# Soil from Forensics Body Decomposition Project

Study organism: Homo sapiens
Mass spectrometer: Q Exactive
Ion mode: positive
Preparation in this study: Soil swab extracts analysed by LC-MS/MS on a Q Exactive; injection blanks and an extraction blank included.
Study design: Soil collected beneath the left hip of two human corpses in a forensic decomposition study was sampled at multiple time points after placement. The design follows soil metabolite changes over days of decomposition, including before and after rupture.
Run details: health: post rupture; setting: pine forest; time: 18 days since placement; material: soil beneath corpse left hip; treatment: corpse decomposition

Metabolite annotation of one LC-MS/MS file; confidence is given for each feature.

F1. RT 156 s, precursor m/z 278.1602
81.070   11.7 = C6H9+; 86.061   12.8; 97.102   31.4 = C7H13+; 105.037   58.4; 107.086   15.8 = C8H11+; 123.048   26.6; 125.096   52.2; 133.101   20.4; 151.112   10.9 = C10H15O+; 153.091   16.8 = C9H13O2+; 161.096   23.1 = C11H13O+; 171.101   23.1 = C9H15O3+; 179.106   22.9 = C11H15O2+ (CH9NO4 lost); 189.091   13.4 = C12H13O2+ (H11NO4 lost); 189.112   66.4 = C9H17O4+ (C3H7NO2 lost); 197.117   100.0 = C11H17O3+ (CH7NO3 lost); 198.120   14.1; 215.128   67.5 = C11H19O4+ (CH5NO2 lost); 225.112   28.7 = C12H17O4+ (2 H2O + NH3 lost); 227.128   88.2; 243.122   34.5 = C12H19O5+ (H2O + NH3 lost); 245.138   78.9
Result: Ion C12H24NO6+, likely [M+NH4]+ of C12H20O6; structure open.
Structure candidates for C12H20O6 [M+NH4]+, most likely first: 0.14 O=C(O)CCCCCCCC(=O)CC(O)C(=O)O (in silico); 0.09 8-[(2S,4S)-2,4-dihydroxy-3-oxooxolan-2-yl]octanoic acid, O=C(O)CCCCCCCC1(O)OCC(O)C1=O; 0.77 none of these

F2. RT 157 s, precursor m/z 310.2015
93.070   4.6 = C7H9+; 95.086   3.7; 121.065   100.0 = C8H9O+; 122.068   9.8; 130.123   4.4 = C7H16NO+; 172.133   10.8 = C9H18NO2+; 190.144   16.5 = C9H20NO3+; 208.097   3.2; 232.169   4.3 = C15H22NO+ (C2H6O3 lost); 250.180   14.3 = C15H24NO2+ (C2H4O2 lost); 292.164   3.4; 292.191   7.8 = C17H26NO3+ (H2O lost); 310.201   53.8 = C17H28NO4+ precursor
Result: Ion formula C17H28NO4+; adduct and structure open.

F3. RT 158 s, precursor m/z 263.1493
79.055   8.4 = C6H7+; 81.070   9.1 = C6H9+; 83.086   19.3 = C6H11+; 93.070   7.1 = C7H9+; 95.061   14.7; 97.102   67.9 = C7H13+; 105.037   16.4; 107.086   19.4 = C8H11+; 109.101   9.0 = C8H13+; 123.048   11.0; 125.096   95.3; 126.099   9.9; 135.080   9.3 = C9H11O+; 137.046   33.1; 153.091   7.8 = C9H13O2+; 171.101   20.4 = C9H15O3+ (C3H8O3 lost); 189.112   87.2 = C9H17O4+ (C3H6O2 lost); 190.115   11.0; 227.127   100.0 = C12H19O4+ (2 H2O lost); 228.131   16.6; 245.138   63.2 = C12H21O5+ (H2O lost); 246.142   9.6
Result: [M+H]+ of C12H22O6. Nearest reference: MG 9:1;O2; the fit is partial.

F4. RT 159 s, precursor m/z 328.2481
84.081   17.4 = C5H10N+; 86.097   42.0 = C5H12N+; 95.086   13.4 = C7H11+; 140.107   14.0 = C8H14NO+; 153.127   10.0 = C10H17O+; 154.122   17.3 = C9H16NO+; 158.117   48.5 = C8H16NO2+; 172.133   39.9 = C9H18NO2+; 182.154   12.3 = C11H20NO+; 184.133   15.5 = C10H18NO2+; 225.148   27.1 = C13H21O3+; 252.195   48.8 = C15H26NO2+ (C3H8O2 lost); 253.199   11.2; 254.175   10.7 = C14H24NO3+ (C4H10O lost); 268.190   21.8 = C15H26NO3+ (C3H8O lost); 268.227   14.4 = C16H30NO2+ (C2H4O2 lost); 270.206   100.0 = C15H28NO3+ (C3H6O lost); 271.209   18.7; 292.228   9.9 = C18H30NO2+ (2 H2O lost); 294.170   14.1; 310.238   25.4 = C18H32NO3+ (H2O lost); 328.248   74.2 = C18H34NO4+ precursor
Result: Ion formula C18H34NO4+; adduct and structure open.

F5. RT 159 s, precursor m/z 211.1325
79.055   18.5 = C6H7+; 81.034   22.4 = C5H5O+; 81.070   31.9 = C6H9+; 91.055   19.5 = C7H7+; 93.070   28.1 = C7H9+; 95.050   19.2 = C6H7O+; 95.086   26.6 = C7H11+; 99.081   20.4 = C6H11O+; 105.070   20.2 = C8H9+; 107.086   21.8 = C8H11+; 119.086   19.4 = C9H11+ (C3H8O3 lost); 121.101   18.6; 131.086   15.2 = C10H11+ (C2H8O3 lost); 133.101   29.9; 135.117   15.1; 147.117   22.3 = C11H15+ (CH2O2 + H2O lost); 149.096   14.0 = C10H13O+ (C2H6O2 lost); 149.132   15.5 = C11H17+ (CH2O3 lost); 151.112   100.0 = C10H15O+ (C2H4O2 lost); 165.127   16.7 = C11H17O+ (CH2O2 lost); 175.112   16.1 = C12H15O+ (2 H2O lost); 193.122   23.2 = C12H17O2+ (H2O lost)
Result: Ion formula C12H19O3+; adduct and structure open.

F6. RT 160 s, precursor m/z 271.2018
84.081   38.6 = C5H10N+; 86.097   33.1 = C5H12N+; 99.081   5.4 = C6H11O+; 112.112   100.0 = C7H14N+; 113.116   8.8; 114.066   6.3; 129.139   9.1 = C7H17N2+; 130.050   5.1 = C5H8NO3+; 138.091   31.6 = C8H12NO+; 139.095   3.1; 155.118   26.0 = C8H15N2O+; 184.170   9.5 = C11H22NO+ (C3H5NO2 lost); 227.212   88.0 = C13H27N2O+ (CO2 lost); 228.215   15.9; 229.074   4.3; 253.191   13.2 = C14H25N2O2+ (H2O lost)
Result: Ion C14H27N2O3+, likely [M+H]+ of C14H26N2O3; structure open.

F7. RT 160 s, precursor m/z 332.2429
81.070   4.0 = C6H9+; 84.045   10.5 = C4H6NO+; 88.113   5.6 = C5H14N+; 95.086   6.5 = C7H11+; 102.055   7.5 = C4H8NO2+; 121.101   3.6; 130.050   10.1 = C5H8NO3+; 130.123   3.2 = C7H16NO+; 148.060   5.9 = C5H10NO4+; 158.117   11.5 = C8H16NO2+; 160.075   4.3 = C10H10NO+; 166.122   4.3 = C10H16NO+; 182.154   5.5 = C11H20NO+; 184.133   14.1 = C10H18NO2+; 203.127   3.8 = C10H19O4+; 254.211   32.5 = C15H28NO2+ (C2H6O3 lost); 255.214   6.7; 272.222   53.2 = C15H30NO3+ (C2H4O2 lost); 273.225   10.7; 296.221   10.8 = C17H30NO3+ (2 H2O lost); 314.232   11.4; 332.242   100.0 = C17H34NO5+ precursor
Result: Ion C17H34NO5+, likely [M+H]+ of C17H33NO5; structure open.

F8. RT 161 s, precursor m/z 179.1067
79.055   9.7 = C6H7+; 81.070   7.8 = C6H9+ (C5H6O2 lost); 83.050   6.2 = C5H7O+ (C6H8O lost); 91.055   42.5 = C7H7+ (C4H8O2 lost); 93.070   10.2 = C7H9+ (C4H6O2 lost); 95.050   14.2 = C6H7O+ (C5H8O lost); 95.086   4.2 = C7H11+ (C4H4O2 lost); 105.070   25.5 = C8H9+ (C3H6O2 lost); 107.086   7.6 = C8H11+ (C3H4O2 lost); 113.060   8.5 = C6H9O2+ (C5H6 lost); 117.070   14.7 = C9H9+ (C2H6O2 lost); 119.086   26.6 = C9H11+ (C2H4O2 lost); 128.062   4.5; 131.086   4.4 = C10H11+ (CH4O2 lost); 133.101   100.0; 134.104   13.6; 135.080   7.7 = C9H11O+ (C2H4O lost); 143.085   25.8 = C11H11+ (2 H2O lost); 151.112   17.2 = C10H15O+ (CO lost); 161.096   85.7 = C11H13O+ (H2O lost); 162.099   13.1; 179.106   61.3 = C11H15O2+ precursor
Result: Ion formula C11H15O2+; adduct and structure open. Possibly formed in the source.

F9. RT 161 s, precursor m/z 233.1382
81.070   7.2 = C6H9+; 83.050   3.6 = C5H7O+; 91.055   17.0 = C7H7+; 93.070   5.8 = C7H9+; 105.070   10.1 = C8H9+; 107.086   14.7 = C8H11+; 109.101   29.6 = C8H13+; 116.107   5.2; 119.086   4.2 = C9H11+; 123.117   6.0 = C9H15+; 133.101   100.0; 134.104   12.5; 143.085   5.1; 151.112   73.1 = C10H15O+ (CH6O4 lost); 152.115   10.0; 161.096   20.2 = C11H13O+ (H8O4 lost); 169.122   14.3 = C10H17O2+ (CH2O2 + H2O lost); 179.107   29.3 = C11H15O2+ (3 H2O lost); 180.110   4.4; 197.117   12.5 = C11H17O3+ (2 H2O lost); 215.128   51.0 = C11H19O4+ (H2O lost); 216.131   7.8
Result: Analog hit: Hydroxysebacic acid | O=C(O)CCCCCCC(O)CC(=O)O | [M+H]+ | delta +14.0157 | +CH2. That gives C11H20O5 ([M+H]+). Most simply one more CH2 (methylated form or homolog), position undetermined. Treat the relationship as a lead only.

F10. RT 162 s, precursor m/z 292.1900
79.055   4.9 = C6H7+; 81.070   5.4 = C6H9+; 93.070   5.0 = C7H9+; 95.050   3.1; 95.086   4.7 = C7H11+; 105.070   100.0 = C8H9+; 106.073   9.8; 107.086   3.5; 109.102   4.8 = C8H13+; 120.081   6.2 = C8H10N+; 121.065   19.1 = C8H9O+; 121.101   4.4; 131.086   3.1; 136.062   4.7; 137.046   36.7; 149.096   3.9; 213.112   10.4; 271.085   4.3; 274.180   12.7 = C17H24NO2+ (H2O lost); 276.169   3.2; 276.196   11.0; 292.191   75.4 = C17H26NO3+ precursor
Result: Ion formula C17H26NO3+; adduct and structure open.

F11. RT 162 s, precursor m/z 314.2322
81.070   4.6 = C6H9+; 86.097   7.3 = C5H12N+; 88.113   5.2 = C5H14N+; 95.086   4.6 = C7H11+; 102.055   7.4 = C4H8NO2+; 128.107   6.5 = C7H14NO+; 158.117   8.9 = C8H16NO2+; 184.133   4.8 = C10H18NO2+; 198.149   4.1 = C11H20NO2+; 212.164   6.7 = C12H22NO2+; 215.081   5.4; 252.232   4.6 = C16H30NO+ (CH2O3 lost); 254.211   100.0 = C15H28NO2+ (C2H4O2 lost); 255.215   20.8; 270.206   4.1 = C15H28NO3+ (C2H4O lost); 270.242   4.3 = C16H32NO2+ (CO2 lost); 272.222   29.8 = C15H30NO3+ (C2H2O lost); 273.225   5.1; 278.211   4.6; 296.222   19.1 = C17H30NO3+ (H2O lost); 297.223   6.0; 314.232   39.9 = C17H32NO4+ precursor
Result: Ion formula C17H32NO4+; adduct and structure open.

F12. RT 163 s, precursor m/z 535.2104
150.037   4.2 = C8H8NS+; 178.032   100.0 = C9H8NOS+; 179.035   11.2; 328.100   5.2 = C18H18NO3S+; 373.158   25.0 = C20H25N2O3S+; 374.161   6.1
Result: Ion C26H35N2O8S+, likely [M+H]+ of C26H34N2O8S; structure open.
Structure candidates for C26H34N2O8S [M+H]+, most likely first: 0.20 COc1ccc(C2Sc3ccccc3N(CCN(C)C)C(=O)C2OC2OC(CO)C(O)C(O)C2O)cc1 (in silico); 0.80 none of these

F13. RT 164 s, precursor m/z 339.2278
128.071   2.3 = C6H10NO2+; 275.211   1.8 = C17H27N2O+ (CH2O2 + H2O lost); 303.206   6.4 = C18H27N2O2+ (2 H2O lost); 304.213   1.3; 321.217   29.9 = C18H29N2O3+ (H2O lost); 322.221   7.1; 339.227   100.0 = C18H31N2O4+ precursor
Result: Ion C18H31N2O4+, likely [M+H]+ of C18H30N2O4; structure open. Likely class: Fatty Acyls.

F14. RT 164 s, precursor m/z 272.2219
81.070   2.3 = C6H9+; 84.045   0.9; 86.097   1.4 = C5H12N+; 88.113   1.8 = C5H14N+; 93.070   1.3 = C7H9+; 95.086   1.5 = C7H11+; 107.086   1.2 = C8H11+; 121.101   2.0; 123.117   0.9; 138.128   2.1 = C9H16N+; 139.112   1.0 = C9H15O+; 148.112   1.1 = C10H14N+; 149.096   0.9; 166.123   13.1; 167.107   1.1; 167.126   1.7; 184.133   24.5 = C10H18NO2+ (C5H12O lost); 185.137   3.3; 202.144   3.1 = C10H20NO3+ (C5H10 lost); 254.211   18.7 = C15H28NO2+ (H2O lost); 255.214   4.2; 272.222   100.0 = C15H30NO3+ precursor
Result: Ion formula C15H30NO3+; adduct and structure open. May be an in-source fragment of F11.

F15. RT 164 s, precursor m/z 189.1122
79.055   6.4 = C6H7+; 81.070   8.1 = C6H9+; 83.086   29.5 = C6H11+; 93.070   3.8 = C7H9+ (C2H8O4 lost); 97.102   98.0 = C7H13+ (C2H4O4 lost); 98.105   9.3; 107.086   22.2 = C8H11+ (CH6O4 lost); 125.096   100.0; 126.099   11.1; 135.080   7.9 = C9H11O+ (3 H2O lost); 143.107   4.6 = C8H15O2+ (CH2O2 lost); 153.091   5.7 = C9H13O2+ (2 H2O lost); 171.101   8.6 = C9H15O3+ (H2O lost); 189.112   39.3 = C9H17O4+ precursor
Result: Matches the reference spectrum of Azelaic acid. Formula C9H16O4, ion [M+H]+, structure O=C(O)CCCCCCCC(=O)O. Shorthand FA 9:1;O2.

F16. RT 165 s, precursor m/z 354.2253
114.066   4.8; 249.109   7.5; 267.120   18.8 = C12H20NaO5+ (C5H13N lost); 268.124   3.5; 291.207   3.1; 292.225   18.2 = C16H31NNaO2+ (CH2O3 lost); 293.228   3.8; 294.204   74.9 = C15H29NNaO3+ (C2H4O2 lost); 295.207   15.3; 336.214   100.0 = C17H31NNaO4+ (H2O lost); 337.216   29.7; 338.230   3.6; 354.226   70.6 = C17H33NNaO5+ precursor
Result: Ion C17H33NNaO5+, likely [M+Na]+ of C17H33NO5; structure open. Another ion of the same compound would help confirm this.

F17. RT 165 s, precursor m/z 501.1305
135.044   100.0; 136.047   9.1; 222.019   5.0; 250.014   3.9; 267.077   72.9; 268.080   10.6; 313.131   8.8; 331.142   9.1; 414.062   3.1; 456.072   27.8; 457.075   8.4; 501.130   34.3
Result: Unassigned.

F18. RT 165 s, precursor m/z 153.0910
79.055   81.1 = C6H7+ (C3H6O2 lost); 80.058   6.2; 81.070   25.7 = C6H9+ (C3H4O2 lost); 83.086   7.6 = C6H11+ (C3H2O2 lost); 85.029   5.8 = C4H5O2+ (C5H8 lost); 91.055   21.7 = C7H7+ (C2H6O2 lost); 93.070   82.0 = C7H9+ (C2H4O2 lost); 94.073   7.3; 97.029   10.0 = C5H5O2+ (C4H8 lost); 97.101   12.7 = C7H13+ (C2O2 lost); 107.049   7.1 = C7H7O+ (C2H6O lost); 107.086   89.7 = C8H11+ (CH2O2 lost); 108.089   9.2; 109.065   18.3 = C7H9O+ (C2H4O lost); 111.081   100.0 = C7H11O+ (C2H2O lost); 112.084   9.2; 117.070   23.2 = C9H9+ (2 H2O lost); 125.096   88.3; 126.099   9.6; 135.080   66.5 = C9H11O+ (H2O lost); 136.084   8.2; 153.091   62.4 = C9H13O2+ precursor
Result: Ion formula C9H13O2+; adduct and structure open. Possibly formed in the source.

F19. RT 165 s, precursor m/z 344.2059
81.070   10.2 = C6H9+; 84.081   12.4 = C5H10N+; 85.065   7.9 = C5H9O+; 95.086   9.6 = C7H11+; 100.076   26.4 = C5H10NO+; 109.101   10.5 = C8H13+; 110.097   9.5 = C7H12N+; 125.096   7.6; 142.123   36.2 = C8H16NO+; 154.122   29.9 = C9H16NO+; 156.138   7.6 = C9H18NO+; 158.117   16.0 = C8H16NO2+; 172.133   86.4 = C9H18NO2+; 173.136   10.2; 184.097   27.6 = C9H14NO3+; 266.175   10.2 = C15H24NO3+ (C2H6O3 lost); 268.191   7.9 = C15H26NO3+ (C2H4O3 lost); 284.186   9.6 = C15H26NO4+ (C2H4O2 lost); 326.196   11.8 = C17H28NO5+ (H2O lost); 326.233   7.6; 328.248   14.7; 344.207   100.0 = C17H30NO6+ precursor
Result: Tentative composition C17H30NO6+.

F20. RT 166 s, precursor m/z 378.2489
95.050   12.3 = C6H7O+; 95.087   12.3; 98.060   20.1 = C5H8NO+; 102.092   52.3 = C5H12NO+; 109.102   15.9 = C8H13+; 128.071   13.2 = C6H10NO2+; 130.124   14.2; 142.123   12.8 = C8H16NO+; 155.107   31.2 = C9H15O2+; 160.133   80.7 = C8H18NO2+; 173.117   61.7 = C9H17O3+; 184.133   25.1 = C10H18NO2+; 196.133   13.4 = C11H18NO2+; 202.144   11.4 = C10H20NO3+; 214.144   13.1 = C11H20NO3+; 230.175   49.2 = C12H24NO3+; 232.154   60.4 = C11H22NO4+; 302.196   39.1 = C15H28NO5+ (C3H8O2 lost); 332.207   14.9 = C16H30NO6+ (C2H6O lost); 360.239   35.8 = C18H34NO6+ (H2O lost); 362.239   12.0; 378.249   100.0 = C18H36NO7+ precursor
Result: Formula only (level 4): C18H35NO7, [M+H]+.

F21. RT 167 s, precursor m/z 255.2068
79.055   14.2 = C6H7+; 81.070   17.7 = C6H9+; 84.081   63.2 = C5H10N+; 86.097   73.0 = C5H12N+; 93.070   20.6 = C7H9+; 95.086   26.1 = C7H11+; 107.086   19.1 = C8H11+; 109.101   16.7 = C8H13+; 119.086   17.3 = C9H11+; 121.101   16.9; 128.071   13.5 = C6H10NO2+; 135.080   13.9 = C9H11O+; 153.091   21.2 = C9H13O2+; 161.132   14.8 = C12H17+ (C2H10N2O2 lost); 164.107   60.3; 198.149   25.1 = C11H20NO2+ (C3H7N lost); 220.169   61.6 = C14H22NO+ (H2O + NH3 lost); 237.196   100.0 = C14H25N2O+ (H2O lost); 238.180   30.2 = C14H24NO2+ (NH3 lost); 238.200   15.9; 239.164   14.2; 255.207   93.0 = C14H27N2O2+ precursor
Result: Ion formula C14H27N2O2+; adduct and structure open.

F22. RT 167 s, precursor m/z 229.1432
81.070   20.4 = C6H9+; 83.086   20.5 = C6H11+; 91.055   14.2 = C7H7+; 93.070   20.8 = C7H9+; 95.086   16.8 = C7H11+; 97.102   31.4 = C7H13+; 107.086   17.4 = C8H11+; 109.101   100.0 = C8H13+; 116.107   22.1; 119.086   18.1 = C9H11+; 125.096   31.4; 131.118   26.1; 133.101   32.2; 135.080   15.6 = C9H11O+ (C3H10O3 lost); 135.117   14.4; 151.112   17.0 = C10H15O+ (C2H6O3 lost); 173.117   28.9 = C9H17O3+ (C3H4O lost); 175.111   15.7 = C12H15O+ (3 H2O lost); 189.112   20.1 = C9H17O4+ (C3H4 lost); 193.122   18.3 = C12H17O2+ (2 H2O lost); 227.059   28.7; 229.143   50.3 = C12H21O4+ precursor
Result: Precursor ion composition C12H21O4+; no structure assigned.

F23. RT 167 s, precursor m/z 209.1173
79.055   47.0 = C6H7+; 81.034   100.0 = C5H5O+; 81.070   61.3 = C6H9+; 83.050   32.9 = C5H7O+; 91.055   29.2 = C7H7+; 93.070   47.4 = C7H9+; 95.050   35.7 = C6H7O+; 107.049   63.2 = C7H7O+; 107.086   30.5 = C8H11+; 111.044   35.7 = C6H7O2+ (C6H10O lost); 117.070   25.9 = C9H9+ (C3H8O3 lost); 119.086   21.5 = C9H11+ (C3H6O3 lost); 121.101   60.7; 131.086   23.0 = C10H11+ (C2H6O3 lost); 135.117   44.1; 145.065   23.6 = C10H9O+ (C2H8O2 lost); 145.101   61.4 = C11H13+ (CH2O2 + H2O lost); 149.096   27.5 = C10H13O+ (C2H4O2 lost); 155.085   31.6 = C12H11+ (3 H2O lost); 163.112   52.9 = C11H15O+ (CH2O2 lost); 173.096   49.9 = C12H13O+ (2 H2O lost); 191.106   26.2
Result: Ion formula C12H17O3+; adduct and structure open.

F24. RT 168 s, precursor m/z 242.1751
86.097   1.8 = C5H12N+; 93.070   1.7 = C7H9+; 95.086   3.1 = C7H11+; 107.049   1.9 = C7H7O+; 109.029   2.9 = C6H5O2+; 109.101   1.6 = C8H13+; 128.107   4.6 = C7H14NO+; 130.086   6.3 = C6H12NO2+; 133.101   2.6; 161.096   4.2 = C11H13O+ (C2H11NO2 lost); 170.117   3.0 = C9H16NO2+ (C4H8O lost); 179.107   2.1 = C11H15O2+ (C2H9NO lost); 182.154   29.7 = C11H20NO+ (C2H4O2 lost); 183.157   3.9; 184.170   21.1 = C11H22NO+ (C2H2O2 lost); 189.091   4.0; 198.185   7.2 = C12H24NO+ (CO2 lost); 207.101   2.2; 224.164   2.3 = C13H22NO2+ (H2O lost); 225.112   4.2; 226.180   2.8; 242.175   100.0 = C13H24NO3+ precursor
Result: Ion formula C13H24NO3+; adduct and structure open.

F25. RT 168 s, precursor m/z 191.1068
79.055   9.9 = C6H7+; 91.055   13.9 = C7H7+; 93.070   8.5 = C7H9+ (C5H6O2 lost); 95.050   16.2 = C6H7O+ (C6H8O lost); 97.065   12.1 = C6H9O+ (C6H6O lost); 107.049   55.4 = C7H7O+ (C5H8O lost); 107.086   8.3 = C8H11+ (C4H4O2 lost); 117.070   9.6 = C9H9+ (C3H6O2 lost); 119.086   8.0 = C9H11+ (C3H4O2 lost); 121.101   13.7; 129.070   7.6 = C10H9+ (C2H6O2 lost); 131.086   21.5 = C10H11+ (C2H4O2 lost); 135.117   10.0; 145.065   11.9 = C10H9O+ (C2H6O lost); 145.101   40.6 = C11H13+ (CH2O2 lost); 149.096   8.1 = C10H13O+ (C2H2O lost); 155.085   21.7 = C12H11+ (2 H2O lost); 163.112   53.2 = C11H15O+ (CO lost); 164.115   7.3; 173.096   83.8 = C12H13O+ (H2O lost); 174.099   13.7; 191.106   100.0 = C12H15O2+ precursor
Result: Ion formula C12H15O2+; adduct and structure open.
